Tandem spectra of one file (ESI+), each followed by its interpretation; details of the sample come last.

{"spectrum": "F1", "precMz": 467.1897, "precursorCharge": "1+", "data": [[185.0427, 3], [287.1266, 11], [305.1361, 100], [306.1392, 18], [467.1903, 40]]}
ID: Fragment formulas: 305.1361 C15H22NaO5+, 287.1266 C15H20NaO4+. Ion C21H32NaO10+, likely [M+Na]+ of C21H32O10; structure open. (p = 0.98). Retention time: 1.6 min.

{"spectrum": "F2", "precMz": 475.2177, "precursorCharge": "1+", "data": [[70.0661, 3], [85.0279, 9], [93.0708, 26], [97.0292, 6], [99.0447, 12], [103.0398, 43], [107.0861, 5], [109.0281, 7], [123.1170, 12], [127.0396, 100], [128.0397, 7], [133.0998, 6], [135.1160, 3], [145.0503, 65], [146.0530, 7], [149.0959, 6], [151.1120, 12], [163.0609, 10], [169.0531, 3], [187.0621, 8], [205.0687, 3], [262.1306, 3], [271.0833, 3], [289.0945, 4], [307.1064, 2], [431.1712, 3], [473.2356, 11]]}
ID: Assigned ions: 145.0503 C6H9O4+, 127.0396 C6H7O3+, 103.0398 C4H7O3+. Ion formula C22H35O11+; adduct and structure open. (p = 0.99). Retention time: 3.4 min.

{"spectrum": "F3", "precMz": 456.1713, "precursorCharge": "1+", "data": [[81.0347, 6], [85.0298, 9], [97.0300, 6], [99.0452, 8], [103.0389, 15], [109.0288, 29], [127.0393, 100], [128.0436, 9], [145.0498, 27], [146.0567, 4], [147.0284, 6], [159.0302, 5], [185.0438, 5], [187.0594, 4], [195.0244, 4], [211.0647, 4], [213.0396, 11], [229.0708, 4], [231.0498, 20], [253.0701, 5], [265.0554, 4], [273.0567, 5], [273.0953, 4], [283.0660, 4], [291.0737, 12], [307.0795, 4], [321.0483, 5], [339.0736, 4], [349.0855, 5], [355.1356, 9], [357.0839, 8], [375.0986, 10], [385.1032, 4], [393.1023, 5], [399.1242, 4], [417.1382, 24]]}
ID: Main product ions: 231.0498 C9H11O7+, 213.0396 C9H9O6+, 145.0498 C6H9O4+, 127.0393 C6H7O3+, 109.0288 C6H5O2+, 103.0389 C4H7O3+. Ion C17H30NO13+, likely [M+NH4]+ of C17H26O13; structure open. (p = 0.96). Retention time: 2.7 min.

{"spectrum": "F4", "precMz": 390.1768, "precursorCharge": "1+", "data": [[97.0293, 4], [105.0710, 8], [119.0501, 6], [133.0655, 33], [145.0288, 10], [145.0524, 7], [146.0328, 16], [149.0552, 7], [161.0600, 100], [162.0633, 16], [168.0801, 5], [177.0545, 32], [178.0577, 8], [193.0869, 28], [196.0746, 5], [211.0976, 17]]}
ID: Fragment formulas: 161.0600 C10H9O2+, 133.0655 C9H9O+. C17H24O9, [M+NH4]+: Syringin or an isomer (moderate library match). COc1cc(C=CCO)cc(OC)c1OC1OC(CO)C(O)C(O)C1O. Retention time: 2.7 min.

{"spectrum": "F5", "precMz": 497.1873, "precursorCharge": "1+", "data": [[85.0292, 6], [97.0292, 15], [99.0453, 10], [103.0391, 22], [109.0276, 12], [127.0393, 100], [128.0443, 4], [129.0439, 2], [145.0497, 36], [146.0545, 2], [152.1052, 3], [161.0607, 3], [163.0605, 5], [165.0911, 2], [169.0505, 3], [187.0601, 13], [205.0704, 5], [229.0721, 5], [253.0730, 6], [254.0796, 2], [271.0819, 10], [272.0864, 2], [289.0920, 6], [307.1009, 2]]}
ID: Assigned ions: 145.0497 C6H9O4+, 127.0393 C6H7O3+. Ion formula C20H33O14+; adduct and structure open. (p = 0.96). Retention time: 3.3 min.

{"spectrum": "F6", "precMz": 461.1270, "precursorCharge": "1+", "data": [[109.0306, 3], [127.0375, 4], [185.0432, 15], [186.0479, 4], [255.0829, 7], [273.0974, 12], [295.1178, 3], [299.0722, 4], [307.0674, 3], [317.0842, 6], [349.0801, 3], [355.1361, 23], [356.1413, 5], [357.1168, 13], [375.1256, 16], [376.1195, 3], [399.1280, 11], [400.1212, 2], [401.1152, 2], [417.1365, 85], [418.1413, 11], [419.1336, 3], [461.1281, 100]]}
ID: Assigned ions: 417.1365 C16H26NaO11+, 375.1256 C14H24NaO10+, 357.1168 C14H22NaO9+, 355.1361 C15H24NaO8+, 273.0974 C12H17O7+, 185.0432 C6H10NaO5+. Ion C17H26NaO13+, likely [M+Na]+ of C17H26O13; structure open. (p = 0.98). Retention time: 2.7 min.

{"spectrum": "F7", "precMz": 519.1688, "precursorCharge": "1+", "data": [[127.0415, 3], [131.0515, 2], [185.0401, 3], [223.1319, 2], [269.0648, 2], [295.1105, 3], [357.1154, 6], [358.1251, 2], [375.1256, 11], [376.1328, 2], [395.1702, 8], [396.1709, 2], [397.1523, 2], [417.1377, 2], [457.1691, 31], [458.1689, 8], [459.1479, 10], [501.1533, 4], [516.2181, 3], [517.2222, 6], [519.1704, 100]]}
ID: Peaks explained: 459.1479 C18H28NaO12+, 457.1691 C19H30NaO11+, 395.1702 C18H28NaO8+, 375.1256 C14H24NaO10+, 357.1154 C14H22NaO9+, 269.0648 C10H14NaO7+. Ion C20H32NaO14+, likely [M+Na]+ of C20H32O14; structure open. (p = 0.90). Retention time: 3.3 min.

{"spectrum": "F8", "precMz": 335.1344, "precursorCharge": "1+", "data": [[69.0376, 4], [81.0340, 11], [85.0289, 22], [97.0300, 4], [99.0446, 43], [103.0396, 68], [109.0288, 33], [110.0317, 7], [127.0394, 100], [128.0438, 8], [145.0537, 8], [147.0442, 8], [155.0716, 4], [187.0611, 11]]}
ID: Main product ions: 127.0394 C6H7O3+, 103.0396 C4H7O3+, 99.0446 C5H7O2+. Ion formula C14H23O9+; adduct and structure open. (p = 0.99). Retention time: 1.2 min.

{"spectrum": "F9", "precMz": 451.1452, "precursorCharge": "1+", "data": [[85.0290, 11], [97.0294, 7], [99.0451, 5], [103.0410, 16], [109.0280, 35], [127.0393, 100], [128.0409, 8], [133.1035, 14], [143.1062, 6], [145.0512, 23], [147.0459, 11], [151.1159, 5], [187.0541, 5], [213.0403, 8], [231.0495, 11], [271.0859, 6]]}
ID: Assigned ions: 127.0393 C6H7O3+, 109.0280 C6H5O2+. Ion formula C18H27O13+; adduct and structure open. (p = 1.00). Retention time: 3.3 min.

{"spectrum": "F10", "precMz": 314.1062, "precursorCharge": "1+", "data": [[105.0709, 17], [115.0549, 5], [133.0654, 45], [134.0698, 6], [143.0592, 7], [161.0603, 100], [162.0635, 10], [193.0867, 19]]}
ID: Fragment formulas: 193.0867 C11H13O3+, 161.0603 C10H9O2+, 133.0654 C9H9O+, 115.0549 C9H7+, 105.0709 C8H9+. Ion formula C14H20NO5S+; adduct and structure open. (p = 0.99). Retention time: 3.1 min.

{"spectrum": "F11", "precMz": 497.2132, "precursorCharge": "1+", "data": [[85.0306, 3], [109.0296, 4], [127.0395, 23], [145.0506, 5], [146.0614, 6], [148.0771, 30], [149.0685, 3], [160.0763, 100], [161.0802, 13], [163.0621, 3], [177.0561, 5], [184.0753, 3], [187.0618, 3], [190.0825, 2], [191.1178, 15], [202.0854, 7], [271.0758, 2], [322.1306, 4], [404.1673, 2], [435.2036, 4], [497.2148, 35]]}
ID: Assigned ions: 191.1178 C11H15N2O+, 177.0561 C10H9O3+, 160.0763 C10H10NO+, 148.0771 C9H10NO+, 146.0614 C9H8NO+, 127.0395 C6H7O3+. Ion C23H33N2O10+, likely [M+H]+ of C23H32N2O10; structure open. Class: Saccharolipids. (p = 0.98). Retention time: 1.5 min.
Structure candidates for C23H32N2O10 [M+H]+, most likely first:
  CNCCc1c[nH]c2ccc(OC3OC(COC(=O)CC(C)(O)CC(=O)O)C(O)C(O)C3O)cc12 (in silico) 0.18
  something else 0.82

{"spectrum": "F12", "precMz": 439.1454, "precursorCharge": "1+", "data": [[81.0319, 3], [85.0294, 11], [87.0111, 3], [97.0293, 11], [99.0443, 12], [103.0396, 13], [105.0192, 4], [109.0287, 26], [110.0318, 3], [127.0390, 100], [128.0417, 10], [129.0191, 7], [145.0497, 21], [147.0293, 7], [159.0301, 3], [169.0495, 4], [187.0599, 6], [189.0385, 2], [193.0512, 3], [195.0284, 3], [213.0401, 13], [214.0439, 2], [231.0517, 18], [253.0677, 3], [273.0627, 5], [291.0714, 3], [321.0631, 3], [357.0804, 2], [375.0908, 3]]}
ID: Fragment formulas: 127.0390 C6H7O3+, 109.0287 C6H5O2+. Ion C17H27O13+, likely [M+H]+ of C17H26O13; structure open. (p = 0.82). Retention time: 2.7 min.

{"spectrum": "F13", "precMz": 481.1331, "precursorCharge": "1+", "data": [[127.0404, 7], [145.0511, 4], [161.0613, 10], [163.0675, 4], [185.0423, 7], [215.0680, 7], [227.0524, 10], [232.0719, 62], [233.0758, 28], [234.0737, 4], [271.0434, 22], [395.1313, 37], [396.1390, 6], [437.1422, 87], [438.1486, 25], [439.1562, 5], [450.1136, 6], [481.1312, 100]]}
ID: Main product ions: 437.1422 C19H26NaO10+, 395.1313 C17H24NaO9+. Ion C20H26NaO12+, likely [M+Na]+ of C20H26O12; structure open. (p = 0.96). Retention time: 3.3 min.
Structure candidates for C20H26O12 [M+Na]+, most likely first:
  COc1cc(C=CCO)cc(OC)c1OC1OC(COC(=O)CC(=O)O)C(O)C(O)C1O (in silico) 0.20
  something else 0.80

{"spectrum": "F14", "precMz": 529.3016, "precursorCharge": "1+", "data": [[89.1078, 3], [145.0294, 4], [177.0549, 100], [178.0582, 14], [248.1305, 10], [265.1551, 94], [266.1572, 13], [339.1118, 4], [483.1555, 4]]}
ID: Main product ions: 265.1551 C14H21N2O3+, 177.0549 C10H9O3+. Ion formula C28H41N4O6+; adduct and structure open. (p = 0.99). Retention time: 2.0 min.

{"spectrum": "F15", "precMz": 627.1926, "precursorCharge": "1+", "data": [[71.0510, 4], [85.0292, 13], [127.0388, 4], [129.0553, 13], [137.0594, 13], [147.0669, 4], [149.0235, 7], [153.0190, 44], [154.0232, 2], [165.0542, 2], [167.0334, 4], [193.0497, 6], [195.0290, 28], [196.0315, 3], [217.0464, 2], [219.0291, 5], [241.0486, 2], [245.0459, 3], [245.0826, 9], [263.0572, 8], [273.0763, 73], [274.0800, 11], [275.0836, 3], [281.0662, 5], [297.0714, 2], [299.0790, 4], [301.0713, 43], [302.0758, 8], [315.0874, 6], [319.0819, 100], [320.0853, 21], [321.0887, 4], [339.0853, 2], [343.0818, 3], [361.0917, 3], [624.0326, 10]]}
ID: Fragments: 319.0819 C16H15O7+, 301.0713 C16H13O6+, 273.0763 C15H13O5+, 153.0190 C7H5O4+, 129.0553 C6H9O3+, 85.0292 C4H5O2+. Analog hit: a known compound | CC1OC(OCC2OC(Oc3cc(O)cc4c3C(=O)C(O)(Cc3ccc(O)cc3)O4)C(O)C(O)C2O)C(O)C(O)C1O | [M+H]+ | delta +30.0106 | +CH2O. Ion C28H35O16+, neutral C28H34O16. Treat the relationship as a lead only. Retention time: 3.4 min.

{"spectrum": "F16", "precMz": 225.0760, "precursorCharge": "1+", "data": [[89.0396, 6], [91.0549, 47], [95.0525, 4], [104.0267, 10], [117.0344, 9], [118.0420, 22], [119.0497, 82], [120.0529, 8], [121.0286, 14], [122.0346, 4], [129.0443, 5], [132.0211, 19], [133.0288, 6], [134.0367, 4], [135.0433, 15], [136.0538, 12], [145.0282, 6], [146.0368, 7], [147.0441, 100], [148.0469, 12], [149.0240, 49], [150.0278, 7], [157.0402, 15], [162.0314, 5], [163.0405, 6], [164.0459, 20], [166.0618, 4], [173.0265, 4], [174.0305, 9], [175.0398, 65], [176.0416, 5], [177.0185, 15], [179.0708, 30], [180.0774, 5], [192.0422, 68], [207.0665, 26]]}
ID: Marker ions: 147.0441 coumaroyl acylium. Sinapic acid, C11H12O5, [M+H]+, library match (level 2). SMILES COc1cc(C=CC(=O)O)cc(OC)c1O. Retention time: 3.1 min.

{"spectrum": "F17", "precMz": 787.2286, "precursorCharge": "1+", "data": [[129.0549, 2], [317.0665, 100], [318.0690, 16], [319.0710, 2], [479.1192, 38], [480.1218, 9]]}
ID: Peaks explained: 479.1192 C22H23O12+, 317.0665 C16H13O7+. Ion formula C34H43O21+; adduct and structure open. (p = 1.00). Retention time: 3.4 min.
Structure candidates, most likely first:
  COc1cc(-c2oc3cc(OC4OC(COC5OC(C)C(O)C(O)C5O)C(O)C(O)C4O)cc(O)c3c(=O)c2OC2OC(CO)C(O)C(O)C2O)ccc1O as [M+H]+ 0.12
  COc1cc(-c2oc3cc(OC4OC(CO)C(O)C(O)C4O)cc(O)c3c(=O)c2OC2OC(COC3OC(C)C(O)C(O)C3O)C(O)C(O)C2O)ccc1O as [M+H]+ 0.08
  COc1ccc(-c2oc3cc(OC4OC(CO)C(O)C(O)C4O)cc(O)c3c(=O)c2OC2OC(COC3OC(C)C(O)C(O)C3O)C(O)C(O)C2O)cc1O as [M+H]+ 0.07
  COc1cc(-c2[o+]c3cc(O)cc(OC4OC(CO)C(O)C(O)C4O)c3cc2OC2OC(COC3OC(C)C(O)C(O)C3O)C(O)C(O)C2O)cc(O)c1O as [M]+ 0.07
  something else 0.66

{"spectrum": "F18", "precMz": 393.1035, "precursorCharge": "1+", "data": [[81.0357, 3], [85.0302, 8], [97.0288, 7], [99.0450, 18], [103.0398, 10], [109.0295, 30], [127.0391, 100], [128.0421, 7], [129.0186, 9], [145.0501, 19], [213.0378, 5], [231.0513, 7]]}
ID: Fragment formulas: 127.0391 C6H7O3+, 109.0295 C6H5O2+. Ion formula C15H21O12+; adduct and structure open. (p = 0.98). Retention time: 2.8 min.

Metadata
Source given for the study: food metagenome
MS platform: maXis
Food category: food_source_plant
Material: Orange_raw
Extract: ethanol-water (19:1)
Setting: solid material, frozen
Method: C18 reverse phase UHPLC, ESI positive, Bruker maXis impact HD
Title: GFOP - Food - Beverage - Data set 1
